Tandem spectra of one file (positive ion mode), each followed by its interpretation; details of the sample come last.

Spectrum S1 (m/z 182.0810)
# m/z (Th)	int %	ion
77.038	3	C6H5+ phenyl
91.055	100	C7H7+ benzyl/tropylium
92.058	4
93.059	3
95.050	44	C6H7O+ from *c1ccc(O)cc1
103.055	7	C8H7+ loss of CH5NO3
105.045	7
107.048	25	C7H7O+ hydroxybenzyl
108.055	3
109.064	6	C7H9O+ from *Cc1ccc(O)cc1
118.064	10	C8H8N+ loss of CH2O2 + H2O
119.049	63	C8H7O+ loss of CH5NO2
120.052	8
123.044	65	C7H7O2+ loss of C2H5NO
124.047	4
136.076	76	C8H10NO+ tyrosine immonium
137.079	10
147.042	7
Result: [M+H]+, C9H11NO3, NC(Cc1ccc(O)cc1)C(=O)O, Tyrosine [level 2] No standard was run, so an isomer is possible. Class: Carboxylic acids and derivatives. tR 0.3 min.

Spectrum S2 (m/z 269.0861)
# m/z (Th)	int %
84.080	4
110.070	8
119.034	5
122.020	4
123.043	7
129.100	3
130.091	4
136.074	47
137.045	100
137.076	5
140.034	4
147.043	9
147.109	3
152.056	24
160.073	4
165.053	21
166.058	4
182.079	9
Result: No confident match or formula. tR 0.4 min.

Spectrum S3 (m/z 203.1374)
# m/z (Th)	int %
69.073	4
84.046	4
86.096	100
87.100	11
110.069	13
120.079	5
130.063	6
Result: Unassigned. tR 0.4 min.

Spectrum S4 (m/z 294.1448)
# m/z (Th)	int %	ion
84.045	7	C4H6NO+
103.054	6
119.049	2
120.081	100
121.084	9
123.043	5
130.049	42	C5H8NO3+
131.051	5
136.075	18	C8H10NO+
147.043	3
147.075	18	C5H11N2O3+
165.053	7
182.079	4
Result: Level 3: C14H19N3O4 | [M+H]+ | Phe-Gln or isomer | NC(=O)CCC(NC(=O)C(N)Cc1ccccc1)C(=O)O. Class: Organic acids and derivatives / Carboxylic acids and derivatives. tR 0.5 min.

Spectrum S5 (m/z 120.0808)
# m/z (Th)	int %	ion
77.040	10
81.036	2
91.055	46	C7H7+ loss of CH3N
92.057	3
93.070	4	C7H9+ loss of HCN
95.050	9
102.047	12	C8H6+•
103.055	100	C8H7+ loss of NH3
104.057	12
105.045	19
106.050	2
117.057	2
118.066	11
120.080	12
Result: Ion formula C8H10N+; adduct and structure open. Confidence 1.00. tR 0.5 min.

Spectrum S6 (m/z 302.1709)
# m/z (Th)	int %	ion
70.067	35
86.096	32	C5H12N+
110.071	10	C5H8N3+
129.102	11	C6H13N2O+
139.087	9	C7H11N2O+
141.103	11	C7H13N2O+
157.097	44	C7H13N2O2+
157.134	8	C8H17N2O+
158.092	8	C6H12N3O2+
173.091	12
175.118	23
185.093	10
187.143	14	C9H19N2O2+
201.124	26	C9H17N2O3+
215.140	100	C10H19N2O3+ loss of C3H5NO2
216.144	9
255.144	10
272.172	20
Result: Ion C13H24N3O5+, likely [M+H]+ of C13H23N3O5; structure open. Confidence 0.95. tR 0.6 min.

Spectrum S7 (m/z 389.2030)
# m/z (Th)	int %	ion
86.097	71	C5H12N+
129.102	13	C6H13N2O+
141.066	12	C6H9N2O2+
147.076	9	C5H11N2O3+
147.111	10
157.133	16	C8H17N2O+
159.076	100	C6H11N2O3+
159.112	17	C7H15N2O2+
161.092	35	C6H13N2O3+
173.128	12	C8H17N2O2+
183.113	31	C9H15N2O2+
187.071	53	C7H11N2O4+
187.107	30	C8H15N2O3+
187.145	14
201.124	87	C9H17N2O3+
215.140	19
229.118	72	C10H17N2O4+
276.119	12	C10H18N3O6+
Result: Ion C16H29N4O7+, likely [M+H]+ of C16H28N4O7; structure open. Class: Polypeptides. Confidence 0.97. tR 0.7 min.
Possible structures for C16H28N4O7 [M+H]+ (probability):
- CC(C)CC(N)C(=O)NC(CC(=O)O)C(=O)NC(C)C(=O)NC(C)C(=O)O (in silico) (0.11)
- other (0.89)

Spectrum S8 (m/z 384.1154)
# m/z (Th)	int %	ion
136.062	12	C5H6N5+ protonated adenine
162.077	21	C7H8N5+
188.056	14
192.051	15	C7H6N5O2+
206.066	8
234.062	16
252.072	100	C9H10N5O4+ from *n1cnc2c(NC(CC(=O)O)C(=O)O)ncnc21
253.075	10
384.115	4	C14H18N5O8+ precursor
Result: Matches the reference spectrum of S-N6-succinyladenosine. Formula C14H17N5O8, ion [M+H]+, structure O=C(O)CC(Nc1ncnc2c1ncn2C1OC(CO)C(O)C1O)C(=O)O. Regioisomers cannot be ruled out by MS2. Belongs to Purine nucleosides. tR 0.7 min.

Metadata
Organism: Mus musculus
MS platform: impact
Preparation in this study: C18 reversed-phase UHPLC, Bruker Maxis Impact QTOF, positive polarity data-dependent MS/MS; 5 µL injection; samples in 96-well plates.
This injection: method: C18 RP-UHPLC, Bruker Maxis Impact, positive mode LC-MS/MS
